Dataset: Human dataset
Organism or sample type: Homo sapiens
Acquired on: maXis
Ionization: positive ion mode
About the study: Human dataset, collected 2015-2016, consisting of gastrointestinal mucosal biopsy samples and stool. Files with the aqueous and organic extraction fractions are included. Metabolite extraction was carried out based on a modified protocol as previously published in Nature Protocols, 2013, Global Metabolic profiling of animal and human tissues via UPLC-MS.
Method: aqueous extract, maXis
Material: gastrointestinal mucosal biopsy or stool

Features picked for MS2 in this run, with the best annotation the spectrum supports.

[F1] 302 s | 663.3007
166.086, 87 C9H12NO2+; 180.102, 48 C10H14NO2+; 273.120, 26; 325.116, 78 C18H17N2O4+; 337.117, 100 C19H17N2O4+; 462.200, 29 C26H28N3O5+; 466.200, 28 C30H28NO4+ loss of C5H15N3O5; 478.197, 28 C26H28N3O6+ loss of C9H15NO3; 490.195, 92 C27H28N3O6+ loss of C8H15NO3; 491.201, 56 C24H31N2O9+ loss of C11H12N2; 522.221, 29 C28H32N3O7+ loss of C7H11NO2; 631.274, 98 C34H39N4O8+ loss of CH4O; 632.274, 26; 661.341, 26
Likely formula C35H42N4O9 ([M+H]+, ion C35H43N4O9+).
Candidates for C35H42N4O9 [M+H]+, with the chance of each: 0.22 COC(=O)C1C(=O)c2c([nH]c(Cc3[nH]c(C=O)c(C)c3CCO)c2C)C1c1[nH]c(CC2NC(=O)C(CCO)=C2C)c(C)c1CCC(=O)O (in silico) | 0.78 not listed

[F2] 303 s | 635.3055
180.101, 8 C10H14NO2+; 343.128, 23 C18H19N2O5+; 343.163, 28 C19H23N2O4+; 344.172, 86; 345.175, 12; 468.247, 3; 469.257, 15; 470.257, 5 C33H32N3+ loss of CH11NO8; 492.203, 5 C28H30NO7+ loss of C6H13N3O; 510.221, 100 C27H32N3O7+ loss of C7H11NO; 511.225, 33; 512.233, 18 C31H32N2O5+•; 513.239, 4; 635.305, 34 C34H43N4O8+ precursor
Likely formula C34H42N4O8 ([M+H]+, ion C34H43N4O8+).

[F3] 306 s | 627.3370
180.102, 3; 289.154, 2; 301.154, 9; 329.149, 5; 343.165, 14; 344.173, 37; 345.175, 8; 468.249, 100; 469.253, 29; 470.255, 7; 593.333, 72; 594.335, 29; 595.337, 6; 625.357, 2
No annotation.

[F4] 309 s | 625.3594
180.101, 3; 301.154, 12 C17H21N2O3+; 329.148, 5 C18H21N2O4+; 343.165, 13 C19H23N2O4+; 344.173, 37 C19H24N2O4+•; 345.176, 7; 466.231, 4; 468.249, 100 C26H34N3O5+ loss of C8H15NO2; 469.252, 25; 470.255, 5; 593.333, 67 C33H45N4O6+ loss of CH4O; 594.335, 25; 595.338, 6; 622.028, 7
Likely formula C34H48N4O7 ([M+H]+, ion C34H49N4O7+).

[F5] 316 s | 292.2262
107.073, 5; 120.082, 15 C8H10N+ loss of C10H20O2; 121.086, 2; 134.097, 3 C9H12N+ loss of C9H18O2; 163.136, 10 C11H17N+•; 164.143, 2; 176.144, 7 C12H18N+ loss of C6H12O2; 177.149, 3; 190.158, 2; 246.220, 16 C17H28N+ loss of CH2O2; 247.224, 3; 274.216, 71 C18H28NO+ loss of H2O; 275.220, 13; 292.227, 100 C18H30NO2+ precursor
Likely formula C18H29NO2 ([M+H]+, ion C18H30NO2+).

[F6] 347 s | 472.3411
135.081, 39 C9H11O+; 149.096, 27 C10H13O+; 161.132, 51 C12H17+; 180.102, 25 C10H14NO2+; 182.081, 15 C9H12NO3+; 255.210, 43 C19H27+; 273.220, 100 C19H29O+ loss of C10H17NO3; 287.139, 29; 301.154, 13; 329.149, 14; 347.159, 25; 395.294, 13 C27H39O2+ loss of C2H7NO2; 412.318, 42 C27H42NO2+ loss of C2H4O2; 443.310, 19
Ion formula C29H46NO4+; adduct and structure open.

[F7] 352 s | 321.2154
108.081, 4 C7H10N+; 119.086, 5 C9H11+; 122.095, 4; 126.092, 7 C7H12NO+ loss of C11H17NO2; 136.113, 69 C9H14N+ loss of C9H15NO3; 137.115, 9; 150.128, 4; 168.102, 3; 178.122, 17 C11H16NO+ loss of C7H13NO2; 179.107, 3; 194.115, 3; 196.133, 100 C11H18NO2+ loss of C7H11NO; 197.136, 11; 261.194, 18 C16H25N2O+ loss of C2H4O2
Best ion formula, uncertain: C18H29N2O3+.

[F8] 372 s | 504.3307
161.133, 30 C12H17+; 170.082, 14 C8H12NO3+; 179.069, 13 C10H11O3+; 180.102, 16 C10H14NO2+; 210.113, 14 C11H16NO3+; 255.208, 26; 273.220, 100 C19H29O+; 274.222, 15; 357.276, 12; 415.278, 16; 426.298, 20; 444.308, 77 C27H42NO4+ loss of C2H4O2; 445.314, 38; 504.329, 33 C29H46NO6+ precursor
Likely formula C29H45NO6 ([M+H]+, ion C29H46NO6+). Class: Steroids and steroid derivatives.
Candidates for C29H45NO6 [M+H]+, with the chance of each: 0.11 CC(=O)OC1CC(C(=O)O)CNC12OC1CC3C4CCC5CC(O)CCC5(C)C4CCC3(C)C1C2C (in silico) | 0.89 not listed

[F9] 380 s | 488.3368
161.133, 29 C12H17+; 271.206, 66 C19H27O+; 272.208, 13; 273.220, 19 C19H29O+; 381.277, 26 C26H37O2+ loss of C3H9NO3; 383.292, 15 C26H39O2+ loss of C3H7NO3; 410.305, 33 C27H40NO2+ loss of C2H6O3; 411.306, 14; 412.320, 12 C27H42NO2+ loss of C2H4O3; 428.315, 100 C27H42NO3+ loss of C2H4O2; 429.318, 28; 430.330, 40 C27H44NO3+ loss of C2H2O2; 470.324, 14 C29H44NO4+ loss of H2O; 488.336, 38 C29H46NO5+ precursor
Likely formula C29H45NO5 ([M+H]+, ion C29H46NO5+). Class: Steroids and steroid derivatives.

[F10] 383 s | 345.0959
148.052, 10 C9H8O2+•; 180.100, 13; 256.080, 14; 269.049, 14; 284.066, 79 C16H12O5+•; 285.069, 12; 297.037, 11; 312.061, 80 C17H12O6+•; 313.065, 19; 315.051, 14 C16H11O7+ loss of C2H6; 329.065, 11 C17H13O7+ loss of CH4; 330.074, 58 C17H14O7+•; 331.074, 13; 345.095, 100 C18H17O7+ precursor
Likely formula C18H16O7 ([M+H]+, ion C18H17O7+). Class: Flavonoids.
Candidates for C18H16O7 [M+H]+, with the chance of each: 0.50 Cirsilineol, COc1cc(-c2cc(=O)c3c(O)c(OC)c(OC)cc3o2)ccc1O | 0.31 Eupatorin, COc1ccc(-c2cc(=O)c3c(O)c(OC)c(OC)cc3o2)cc1O | 0.19 not listed

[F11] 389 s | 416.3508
124.113, 3; 126.128, 4 C8H16N+; 147.116, 4 C11H15+; 161.133, 20 C12H17+; 230.120, 9; 242.119, 3; 255.210, 18 C19H27+ loss of C8H19NO2; 256.215, 3; 273.221, 19 C19H29O+ loss of C8H17NO; 274.224, 6; 288.125, 4; 398.341, 20 C27H44NO+ loss of H2O; 399.343, 6; 416.351, 100 C27H46NO2+ precursor
Formula C27H45NO2, ion [M+H]+. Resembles Tomatidine (CC1CCC2(NC1)OC1CC3C4CCC5CC(O)CCC5(C)C4CCC3(C)C1C2C) but not peak for peak; possibly an isomer.

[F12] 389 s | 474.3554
145.101, 8 C11H13+; 149.095, 18 C10H13O+; 161.132, 26 C12H17+; 163.111, 11 C11H15O+; 180.102, 14 C10H14NO2+; 255.210, 19 C19H27+; 273.220, 93 C19H29O+; 274.224, 17; 385.307, 28 C26H41O2+ loss of C3H7NO2; 396.324, 13 C27H42NO+ loss of C2H6O3; 414.335, 100 C27H44NO2+ loss of C2H4O2; 415.338, 31; 456.345, 10 C29H46NO3+ loss of H2O; 474.354, 35 C29H48NO4+ precursor
Ion formula C29H48NO4+; adduct and structure open.

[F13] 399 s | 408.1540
206.083, 5; 207.089, 3; 235.086, 2; 263.081, 100 C16H11N2O2+ loss of C6H11NO3; 264.083, 18; 265.085, 2; 281.091, 17 C16H13N2O3+ loss of C6H9NO2; 282.093, 4; 291.076, 18 C17H11N2O3+ loss of C5H11NO2; 292.078, 2; 309.086, 15 C17H13N2O4+ loss of C5H9NO; 310.091, 3; 362.149, 5 C21H20N3O3+ loss of CH2O2; 408.154, 6 C22H22N3O5+ precursor
Likely formula C22H21N3O5 ([M+H]+, ion C22H22N3O5+).
Candidates for C22H21N3O5 [M+H]+, with the chance of each: 0.23 CC(C)C(NC(=O)c1cc2c([nH]c3ccccc32)c(-c2ccc(CO)o2)n1)C(=O)O (in silico) | 0.77 not listed

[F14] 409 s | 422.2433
108.081, 7 C7H10N+; 126.092, 2; 130.066, 100 C9H8N+; 131.069, 11; 150.091, 4; 168.102, 40 C9H14NO2+; 169.106, 3; 180.102, 33 C10H14NO2+; 181.104, 4; 275.175, 3; 286.026, 1; 293.184, 9 C16H25N2O3+ loss of C9H7N; 294.188, 2; 295.145, 2
Likely formula C25H31N3O3 ([M+H]+, ion C25H32N3O3+).

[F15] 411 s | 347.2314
149.071, 40 C8H9N2O+ loss of C12H22O2; 158.060, 8 C10H8NO+ loss of C10H23NO2; 159.068, 9 C10H9NO+•; 161.069, 8; 175.086, 42 C10H11N2O+ loss of C10H20O2; 192.065, 17 C10H10NO3+ loss of C10H21N; 218.081, 30 C12H12NO3+ loss of C8H19N; 221.091, 35 C11H13N2O3+ loss of C9H18; 244.205, 12 C17H26N+ loss of C3H5NO3; 270.182, 9; 287.210, 22 C18H27N2O+ loss of C2H4O2; 329.220, 8; 330.205, 21 C20H28NO3+ loss of NH3; 347.231, 100 C20H31N2O3+ precursor
Likely formula C20H30N2O3 ([M+H]+, ion C20H31N2O3+).

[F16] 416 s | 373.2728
107.085, 48 C8H11+; 121.103, 47; 133.101, 75 C10H13+; 135.118, 36 C10H15+; 145.100, 46 C11H13+; 147.115, 92; 159.117, 86 C12H15+; 161.132, 40 C12H17+; 185.129, 33; 201.162, 46 C15H21+ loss of C9H16O3; 215.178, 100 C16H23+ loss of C8H14O3; 327.266, 59 C23H35O+ loss of CH2O2; 345.052, 40; 355.263, 70 C24H35O2+ loss of H2O
Ion formula C24H37O3+; adduct and structure open. Class: Steroids and steroid derivatives.

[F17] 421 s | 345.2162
146.060, 40 C9H8NO+ loss of C11H21NO2; 147.056, 24 C8H7N2O+ loss of C12H22O2; 161.070, 16 C9H9N2O+ loss of C11H20O2; 162.056, 11; 184.076, 21 C12H10NO+ loss of C8H19NO2; 201.066, 13 C11H9N2O2+ loss of C9H20O; 206.068, 17 C10H10N2O3+•; 216.065, 15 C12H10NO3+ loss of C8H19N; 219.077, 28 C11H11N2O3+ loss of C9H18; 248.111, 34; 284.200, 45 C19H26NO+ loss of CH3NO2; 285.195, 100 C18H25N2O+ loss of C2H4O2; 286.198, 22; 345.214, 36 C20H29N2O3+ precursor
Likely formula C20H28N2O3 ([M+H]+, ion C20H29N2O3+).

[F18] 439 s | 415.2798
121.102, 18 C9H13+; 133.101, 21 C10H13+; 135.117, 20 C10H15+; 147.117, 22 C11H15+; 149.132, 13 C11H17+; 161.132, 23 C12H17+; 175.147, 17; 187.149, 13 C14H19+; 201.163, 14 C15H21+; 215.178, 24; 339.266, 14; 357.277, 100; 358.282, 14; 415.280, 25 C24H40NaO4+ precursor
Ion formula C24H40NaO4+; adduct and structure open.

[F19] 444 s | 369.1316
117.034, 10 C8H5O+; 136.053, 7; 137.058, 7; 145.028, 57 C9H5O2+; 146.034, 6; 149.059, 6 C9H9O2+; 151.076, 8; 161.060, 20 C10H9O2+; 177.054, 100 C10H9O3+ loss of C11H12O3; 178.058, 9; 225.090, 13 C15H13O2+ loss of C6H8O4; 253.084, 19; 285.110, 22; 350.301, 8
[M+H]+ of C21H20O6. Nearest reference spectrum curcumin, COc1cc(C=CC(=O)CC(=O)C=Cc2ccc(O)c(OC)c2)ccc1O; the fit is partial, so an isomer is as likely. The isomer COc1cc(C=CC(=O)C=C(O)C=Cc2ccc(O)c(OC)c2)ccc1O fits about as well.

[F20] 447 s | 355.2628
105.069, 35; 135.117, 40 C10H15+; 145.102, 74 C11H13+; 147.116, 48 C11H15+; 149.132, 64 C11H17+; 159.118, 29 C12H15+ loss of C12H20O2; 161.131, 41; 173.130, 31; 187.148, 29 C14H19+ loss of C10H16O2; 215.177, 65; 228.138, 64; 261.183, 37 C17H25O2+ loss of C7H10; 309.256, 100 C23H33+ loss of CH2O2; 355.260, 52 C24H35O2+ precursor
Ion formula C24H35O2+; adduct and structure open. Possibly formed in the source.

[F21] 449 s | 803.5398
411.250, 43 C24H36NaO4+; 412.252, 16; 413.265, 100 C24H38NaO4+; 414.268, 26; 415.271, 4; 431.277, 2
Ion formula C48H76NaO8+; adduct and structure open.

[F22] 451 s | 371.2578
105.070, 28 C8H9+; 119.084, 26; 145.102, 79 C11H13+; 147.117, 100 C11H15+; 159.117, 35 C12H15+; 161.132, 41 C12H17+; 177.054, 28 C10H9O3+ loss of C14H26; 199.148, 42 C15H19+ loss of C9H16O3; 211.149, 27 C16H19+ loss of C8H16O3; 213.161, 37; 307.241, 36 C23H31+ loss of CH2O2 + H2O; 309.257, 26 C23H33+ loss of CH2O3; 325.253, 37 C23H33O+ loss of CH2O2; 355.264, 27
Ion formula C24H35O3+; adduct and structure open. Class: Steroids and steroid derivatives.

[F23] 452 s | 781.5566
309.257, 56 C23H33+; 310.261, 16; 325.252, 19 C23H33O+; 337.251, 20 C24H33O+; 355.262, 85 C24H35O2+; 356.265, 22; 357.276, 10; 371.258, 44 C24H35O3+; 372.262, 18; 373.272, 100 C24H37O3+; 374.276, 26; 389.269, 10 C24H37O4+; 391.283, 48 C24H39O4+; 392.284, 15
Ion formula C48H77O8+; adduct and structure open. Class: Steroids and steroid derivatives.

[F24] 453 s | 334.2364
107.048, 2; 112.075, 3 C6H10NO+; 121.100, 2 C9H13+; 123.045, 25 C7H7O2+; 124.047, 3; 137.058, 2; 140.108, 2 C8H14NO+ loss of C12H18O2; 141.124, 2; 149.060, 2 C9H9O2+ loss of C11H23NO; 163.077, 4; 224.199, 2 C14H26NO+ loss of C6H6O2; 314.212, 2; 316.220, 3; 334.237, 100 C20H32NO3+ precursor
Likely formula C20H31NO3 ([M+H]+, ion C20H32NO3+).
Candidates for C20H31NO3 [M+H]+, with the chance of each: 0.21 O=C(CCCCCCCCc1ccc(O)c(O)c1)N1CCCCC1 (in silico) | 0.79 not listed

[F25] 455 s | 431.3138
143.087, 47; 145.101, 49 C11H13+; 157.099, 35; 161.095, 31; 169.100, 51 C13H13+; 195.114, 31; 225.164, 36 C17H21+; 251.176, 52; 269.190, 41 C19H25O+ loss of C8H18O3; 287.198, 57; 355.262, 39 C24H35O2+ loss of C3H8O2; 377.281, 47 C27H37O+ loss of 3 H2O; 395.295, 100 C27H39O2+ loss of 2 H2O; 413.306, 31 C27H41O3+ loss of H2O
Ion formula C27H43O4+; adduct and structure open.

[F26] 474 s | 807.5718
357.278, 13; 358.280, 4; 413.265, 34 C24H38NaO4+; 414.268, 12; 415.281, 100; 416.284, 26; 417.286, 4; 431.245, 1; 433.291, 8; 434.293, 2; 449.256, 2; 608.419, 2; 608.919, 3; 805.528, 1
Ion formula C48H80NaO8+; adduct and structure open.

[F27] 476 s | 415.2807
133.101, 11 C10H13+; 135.118, 10; 147.117, 13 C11H15+; 149.132, 9 C11H17+; 161.132, 9 C12H17+; 173.135, 8; 187.146, 9; 201.162, 9; 215.180, 18 C16H23+; 271.203, 9; 357.278, 28; 358.279, 12; 413.266, 37; 415.281, 100 C24H40NaO4+ precursor
C24H40O4, [M+Na]+: ChenoDeoxyCholic acid or an isomer (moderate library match). CC(CCC(=O)O)C1CCC2C3C(O)CC4CC(O)CCC4(C)C3CCC12C Alternative with the same formula: Deoxycholic acid (CC(CCC(=O)O)C1CCC2C3CCC4CC(O)CCC4(C)C3CC(O)C12C). Possibly an in-source product of F26.

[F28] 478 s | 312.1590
103.055, 6 C8H7+; 112.077, 5; 115.055, 4 C9H7+ loss of C10H15NO3; 131.049, 14 C9H7O+ loss of C10H15NO2; 138.091, 4 C8H12NO+ loss of C11H10O2; 141.070, 81 C11H9+ loss of C8H13NO3; 142.073, 11; 159.044, 4 C10H7O2+ loss of C9H15NO; 169.065, 100 C12H9O+ loss of C7H13NO2; 170.068, 10; 197.059, 32 C13H9O2+ loss of C6H13NO; 199.074, 24 C13H11O2+ loss of C6H11NO; 227.069, 43 C14H11O3+ loss of C5H11N; 228.072, 6
Ion formula C19H22NO3+; adduct and structure open. Class: Benzodioxoles.

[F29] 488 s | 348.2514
123.044, 100 C7H7O2+; 124.047, 11; 131.049, 13 C9H7O+; 135.078, 10; 137.058, 17; 145.067, 11; 145.102, 10 C11H13+; 149.059, 30 C9H9O2+ loss of C12H25NO; 163.075, 36 C10H11O2+ loss of C11H23NO; 177.096, 22; 228.980, 10; 275.166, 26 C17H23O3+ loss of C4H11N; 277.216, 10 C18H29O2+ loss of C3H5NO; 348.253, 48 C21H34NO3+ precursor
Ion formula C21H34NO3+; adduct and structure open.

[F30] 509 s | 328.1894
103.055, 34 C8H7+; 109.103, 6; 131.049, 100 C9H7O+ loss of C11H19NO2; 132.052, 19; 133.098, 9; 135.044, 21 C8H7O2+ loss of C12H19NO; 152.109, 6; 161.060, 41 C10H9O2+ loss of C10H17NO; 167.130, 9; 169.102, 5 C13H13+ loss of C7H13NO3; 175.108, 8; 187.074, 6 C12H11O2+ loss of C8H15NO; 197.097, 7 C14H13O+ loss of C6H13NO2; 328.194, 7 C20H26NO3+ precursor
Ion formula C20H26NO3+; adduct and structure open.

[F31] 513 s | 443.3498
107.086, 11 C8H11+; 119.085, 9 C9H11+; 133.099, 10; 137.097, 10; 147.116, 11 C11H15+; 149.095, 20 C10H13O+; 149.130, 12; 150.098, 8; 163.148, 8 C12H19+; 165.091, 100 C10H13O2+; 166.093, 11; 175.147, 8 C13H19+; 201.162, 12 C15H21+; 300.261, 9
Ion formula C29H47O3+; adduct and structure open.

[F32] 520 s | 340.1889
103.056, 22; 112.076, 59 C6H10NO+; 113.080, 10; 131.049, 100 C9H7O+; 135.047, 8; 136.073, 8; 138.092, 33 C8H12NO+; 151.097, 8; 161.060, 31 C10H9O2+ loss of C11H17NO; 164.106, 41 C10H14NO+ loss of C11H12O2; 178.121, 10; 179.130, 54 C11H17NO+•; 180.136, 10; 340.189, 32 C21H26NO3+ precursor
Ion formula C21H26NO3+; adduct and structure open. Class: Benzodioxoles.

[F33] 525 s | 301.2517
105.072, 33; 121.102, 49; 145.101, 50 C11H13+ loss of C10H20O; 147.116, 46 C11H15+ loss of C10H18O; 149.132, 60 C11H17+ loss of C10H16O; 159.117, 37 C12H15+ loss of C9H18O; 161.132, 54 C12H17+ loss of C9H16O; 173.132, 62 C13H17+ loss of C8H16O; 175.147, 35 C13H19+ loss of C8H14O; 187.147, 34 C14H19+ loss of C7H14O; 189.162, 34 C14H21+ loss of C7H12O; 191.146, 36; 257.226, 38 C19H29+ loss of C2H4O; 283.240, 100 C21H31+ loss of H2O
Ion formula C21H33O+; adduct and structure open.
Candidates, with the chance of each: 0.40 3alpha-hydroxy-5alpha-pregnan-20-one, CC(=O)C1CCC2C3CCC4CC(O)CCC4(C)C3CCC12C as [M+H-H2O]+ | 0.09 5alpha-Pregn-2-en-20-one, CC(=O)C1CCC2C3CCC4CC=CCC4(C)C3CCC12C as [M+H]+ | 0.06 CC(=O)C1CCC2C3CCC4CCCCC4(C)C3CC(O)C12C as [M+H-H2O]+ | 0.45 not listed
